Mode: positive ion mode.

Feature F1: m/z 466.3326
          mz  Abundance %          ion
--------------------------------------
      81.070            3
      83.086            4     C6H11+
      84.081            9    C5H10N+
      95.086            5     C7H11+
      97.101            3
     155.011            5   C3H8O5P+
     294.315          100   C20H40N+
     311.258           17  C19H35O3+
     312.326           46  C20H42NO+
     392.293            6 C20H43NO4P+ (C3H6O2 lost)
     448.319           24 C23H47NO5P+ (H2O lost)
     466.331           27  precursor
What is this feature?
C23H49NO6P+; most likely C23H48NO6P as [M+H]+. No structure assigned. Class: Glycerophospholipids. (p = 0.95). Retention 10.8 min.

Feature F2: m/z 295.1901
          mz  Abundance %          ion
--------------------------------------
      83.086           13     C6H11+
      85.029           85    C4H5O2+
      99.044           12    C5H7O2+
     101.023           40    C4H5O3+
     121.101           14     C9H13+
     133.101           15    C10H13+
     139.112           26    C9H15O+
     165.055           13    C9H9O3+
     175.112           38   C12H15O+
     193.122           34  C12H17O2+
     203.107           13
     221.118          100 C13H17O3+ (C4H10O lost)
     239.128           20 C13H19O4+ (C4H8 lost)
     295.190           22  precursor
What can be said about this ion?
C17H27O4+; most likely C17H26O4 as [M+H]+. No structure assigned. (p = 0.86). Retention 10.6 min.

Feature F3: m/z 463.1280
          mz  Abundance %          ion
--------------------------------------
      91.057           19    C4H11S+
     149.045            6
     167.056           20
     223.064           53
     225.043           62
     227.022           17
     281.050            7
     283.029           11
     285.009           15
     297.082            8
     299.061          100
     355.070           19
     359.028            2
     447.346            2
Which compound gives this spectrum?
Ion formula C23H22F3N2O3S+; adduct and structure open. (p = 0.92). Retention 10.7 min.

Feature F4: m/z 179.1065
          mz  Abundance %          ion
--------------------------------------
      93.070            3
      95.086           11 C7H11+ (C4H4O2 lost)
     105.070            4 C8H9+ (C3H6O2 lost)
     109.101            9 C8H13+ (C3H2O2 lost)
     119.086            5 C9H11+ (C2H4O2 lost)
     123.092            4
     128.951            4
     133.101           21 C10H13+ (CH2O2 lost)
     137.096           88 C9H13O+ (C2H2O lost)
     143.086            8 C11H11+ (2 H2O lost)
     146.961            3
     147.044            4
     161.096           44 C11H13O+ (H2O lost)
     179.107          100  precursor
Which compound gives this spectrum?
Ion formula C11H15O2+; adduct and structure open. Class: Organooxygen compounds. (p = 1.00). Retention 10.5 min.

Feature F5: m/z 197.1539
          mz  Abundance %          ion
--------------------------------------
      81.070           36      C6H9+
      83.049           11     C5H7O+
      83.086           13     C6H11+
      85.028           28    C4H5O2+
      95.086           48     C7H11+
      97.065           12     C6H9O+
     109.101           30 C8H13+ (C4H8O2 lost)
     113.060           18 C6H9O2+ (C6H12 lost)
     121.101           11 C9H13+ (C3H8O2 lost)
     123.117           12 C9H15+ (C3H6O2 lost)
     139.112           44 C9H15O+ (C3H6O lost)
     151.039           11
     179.143           16 C12H19O+ (H2O lost)
     197.154          100  precursor
Best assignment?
Ion formula C12H21O2+; adduct and structure open. (p = 0.97). Retention 10.6 min.

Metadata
Sample: blank injection
